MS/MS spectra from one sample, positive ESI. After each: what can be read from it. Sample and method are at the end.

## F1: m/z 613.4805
HIGH (above 30% of base peak) | 613.483 [precursor]
MID (5-30%) | 81.070 [C6H9+] 93.069 [C7H9+] 95.086 [C7H11+] 109.100 [C8H13+] 119.085 [C9H11+] 121.101 [C9H13+] 133.101 [C10H13+] 135.116 [C10H15+] 147.116 [C11H15+] 149.135 161.131 [C12H17+] 189.161 335.255
C39H65O5+; most likely C39H64O5 as [M+H]+. No structure assigned. Likely class: Glycerolipids. Elutes at 24.5 min.

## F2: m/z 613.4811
HIGH (above 30% of base peak) | 95.085 [C7H11+] 613.482 [precursor]
MID (5-30%) | 79.053 [C6H7+] 81.070 [C6H9+] 107.085 [C8H11+] 109.101 [C8H13+] 121.101 [C9H13+] 123.117 [C9H15+] 133.102 [C10H13+] 135.117 [C10H15+] 147.115 149.131 163.148 [C12H19+] 261.221 [C18H29O+]
C39H65O5+; most likely C39H64O5 as [M+H]+. No structure assigned. Likely class: Glycerolipids. Elutes at 24.6 min.

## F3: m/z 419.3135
HIGH (above 30% of base peak) | 149.022 [C8H5O3+]
MID (5-30%) | 46.065 55.055 [C4H7+] 57.072 71.084 [C5H11+] 85.102 [C6H13+] 95.084 121.030 123.079 [C8H11O+] 150.029 151.077 153.054 [C8H9O3+] 159.117 [C12H15+] 167.031
Ion formula C26H43O4+; adduct and structure open. Likely class: Benzene and substituted derivatives. Elutes at 25.3 min.
Chance of each structure for C26H42O4 [M+H]+: Maxacalcitol, C=C1C(=CC=C2CCCC3(C)C2CCC3C(C)OCCC(C)(C)O)CC(O)CC1O 13%; bis(4,6-dimethylheptyl) benzene-1,2-dicarboxylate, CC(C)CC(C)CCCOC(=O)c1ccccc1C(=O)OCCCC(C)CC(C)C 11%; Diisononyl phthalate, CC(C)CCCCCCOC(=O)c1ccccc1C(=O)OCCCCCCC(C)C 8%; bis(4,5-dimethylheptyl) benzene-1,2-dicarboxylate, CCC(C)C(C)CCCOC(=O)c1ccccc1C(=O)OCCCC(C)C(C)CC 5%; bis(2-ethylheptyl) benzene-1,2-dicarboxylate, CCCCCC(CC)COC(=O)c1ccccc1C(=O)OCC(CC)CCCCC 4%; not listed 59%

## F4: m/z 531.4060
HIGH (above 30% of base peak) | 105.001 [C3H5O2S+]
MID (5-30%) | 57.074 71.086 [C5H11+] 73.028 [C3H5O2+] 77.006 [C2H5OS+] 85.100 [C6H13+] 113.130 119.085 [C9H11+] 123.010 [C3H7O3S+] 161.063 [C7H13O2S+] 291.205 345.210 [C18H33O4S+ (C12H26O lost)] 346.209 531.407 [precursor]
C30H59O5S+; most likely C30H58O5S as [M+H]+. No structure assigned. Likely class: Carboxylic acids and derivatives. Elutes at 25.3 min.
Chance of each structure for C30H58O5S [M+H]+: Didodecyl 3,3'-sulphinylbispropionate, CCCCCCCCCCCCOC(=O)CC[S+]([O-])CCC(=O)OCCCCCCCCCCCC 30%; CCCCCCCCCCCCOC(=O)CCSCCC(=O)OCCCCCCC(O)CCCCC 4%; CCCCCCCCCCCCOC(=O)CCSCC(O)C(=O)OCCCCCCCCCCCC 3%; CCCCCCCCCCCCOC(=O)CCSCCC(=O)OCCCCCCCCCCCCO (in silico) 3%; not listed 60%

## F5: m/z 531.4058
HIGH (above 30% of base peak) | 105.000 [C3H5O2S+]
MID (5-30%) | 57.069 71.087 73.029 [C3H5O2+] 85.101 [C6H13+] 97.100 [C7H13+] 99.119 111.116 [C8H15+] 123.011 [C3H7O3S+] 169.192 273.186 291.197 [C15H31O3S+] 345.210 [C18H33O4S+ (C12H26O lost)] 531.412 [precursor]
Level 3: C30H58O5S | [M+H]+ | S(CCC(=O)OCCCCCCCCCCCC)CCC(=O)OCCCCCCC(O)CCCCC or isomer Branching and double-bond position are not determined by this spectrum. (Organic acids and derivatives > Carboxylic acids and derivatives). Elutes at 25.4 min.

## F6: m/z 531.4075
HIGH (above 30% of base peak) | 105.000 [C3H5O2S+]
MID (5-30%) | 55.018 57.070 71.085 [C5H11+] 73.028 [C3H5O2+] 85.102 [C6H13+] 99.117 [C7H15+] 111.119 123.011 [C3H7O3S+] 145.029 169.195 [C12H25+] 291.200 345.211 531.408 [precursor]
Level 3: C30H58O5S | [M+H]+ | C(CCC)CCCCCCCCOC(=O)CCSCCC(=O)OCCCCCCC(O)CCCCC or isomer The spectrum does not place double bonds or branches. Belongs to Organic acids and derivatives > Carboxylic acids and derivatives. Elutes at 25.4 min.

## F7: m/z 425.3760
HIGH (above 30% of base peak) | 69.070 [C5H9+] 81.070 [C6H9+] 93.069 [C7H9+] 95.085 [C7H11+] 105.070 [C8H9+] 107.086 [C8H11+] 109.100 [C8H13+] 121.100 [C9H13+] 123.118 135.116 [C10H15+] 137.133 [C10H17+] 177.162 407.370 425.379 [precursor]
Ion formula C30H49O+; adduct and structure open. Likely class: Prenol lipids. Elutes at 25.5 min.
Chance of each structure: Betulin, C=C(C)C1CCC2(CO)CCC3(C)C(CCC4C5(C)CCC(O)C(C)(C)C5CCC43C)C12 as [M+H-H2O]+ 7%; Uvaol, CC1CCC2(CO)CCC3(C)C(=CCC4C5(C)CCC(O)C(C)(C)C5CCC43C)C2C1C as [M+H-H2O]+ 4%; Allobetulin, CC1(C)CCC23CCC4(C)C(CCC5C6(C)CCC(O)C(C)(C)C6CCC54C)C2C1OC3 as [M+H-H2O]+ 3%; Olean-13(18)-en-11-one, CC1(C)CCC2(C)CCC3(C)C(=C2C1)CC(=O)C1C2(C)CCCC(C)(C)C2CCC13C as [M+H]+ 3%; not listed 83%

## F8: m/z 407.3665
HIGH (above 30% of base peak) | 81.069 [C6H9+] 93.069 [C7H9+] 95.086 [C7H11+] 109.101 [C8H13+] 111.117 [C8H15+] 119.084 121.100 [C9H13+] 123.117 [C9H15+] 133.101 [C10H13+] 149.131 161.133 189.164 [C14H21+] 269.225 [C20H29+ (C10H18 lost)] 407.367 [precursor]
Ion formula C30H47+; adduct and structure open. Elutes at 25.5 min.
Chance of each structure for C30H50O2 [M+H-2H2O]+: Betulin, C=C(C)C1CCC2(CO)CCC3(C)C(CCC4C5(C)CCC(O)C(C)(C)C5CCC43C)C12 6%; Faradiol, CC1=CCC2(C)C(O)CC3(C)C(CCC4C5(C)CCC(O)C(C)(C)C5CCC43C)C2C1C 4%; not listed 90%

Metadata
Species: Nepenthes x ventrata
Instrument: Bruker Daltonics maXis series
Preparation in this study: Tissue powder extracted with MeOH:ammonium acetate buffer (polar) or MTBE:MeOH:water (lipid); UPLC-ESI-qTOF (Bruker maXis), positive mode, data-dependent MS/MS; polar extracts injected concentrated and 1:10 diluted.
Sample metadata: material: pitcher tissue; treatment: fed Drosophila melanogaster; method: concentrated injection, positive mode; extract: polar (methanol buffer); time: 72 h
Project: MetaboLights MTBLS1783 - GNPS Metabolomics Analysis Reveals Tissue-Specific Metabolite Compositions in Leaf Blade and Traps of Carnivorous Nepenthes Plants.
